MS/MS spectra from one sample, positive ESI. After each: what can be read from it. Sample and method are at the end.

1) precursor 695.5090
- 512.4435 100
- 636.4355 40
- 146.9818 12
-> [M+Na]+ of SM 32:2;O2, C37H73N2O6P. Estimated probability 0.92. tR 839 s.
Peak assignments: 146.9818 C2H5NaO4P+; 636.4355 C34H64NNaO6P+ (loss of C3H9N)

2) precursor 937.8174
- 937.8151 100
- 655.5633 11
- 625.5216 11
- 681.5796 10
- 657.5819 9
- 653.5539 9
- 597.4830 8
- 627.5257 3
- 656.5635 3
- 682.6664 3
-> Ion formula probably C59H110NaO6+. tR 1762 s.
Peak assignments: 597.4830 C37H66NaO4+; 681.5796 C43H78NaO4+; 937.8151 C59H110NaO6+ (precursor)

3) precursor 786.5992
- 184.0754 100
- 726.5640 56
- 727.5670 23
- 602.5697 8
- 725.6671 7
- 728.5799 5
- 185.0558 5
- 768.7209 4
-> Ion formula C44H85NO8P+; adduct and structure open. Estimated probability 1.00. tR 1319 s.
Peak assignments: 184.0754 C12H10NO+; 602.5697 C36H76NO5+

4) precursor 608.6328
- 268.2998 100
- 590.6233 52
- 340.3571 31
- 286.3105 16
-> Ion C40H82NO2+, likely [M+H]+ of C40H81NO2; structure open. Estimated probability 1.00. tR 1514 s.
Chance of each structure for C40H81NO2 [M+H]+: N-[(2S,3R)-3-hydroxyoctadecan-2-yl]docosanamide, CCCCCCCCCCCCCCCCCCCCCC(=O)NC(C)C(O)CCCCCCCCCCCCCCC: 30%; CCCCCCCCCCCCCCCCCCCCCC(=O)NC(CO)CCCCCCCCCCCCCCCC (in silico): 5%; other: 65%
Peak assignments: 268.2998 C18H38N+; 286.3105 C18H40NO+; 340.3571 C22H46NO+; 590.6233 C40H80NO+ (loss of H2O)

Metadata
Species: Homo sapiens
Mass spectrometer: LTQ Velos ETD
Sample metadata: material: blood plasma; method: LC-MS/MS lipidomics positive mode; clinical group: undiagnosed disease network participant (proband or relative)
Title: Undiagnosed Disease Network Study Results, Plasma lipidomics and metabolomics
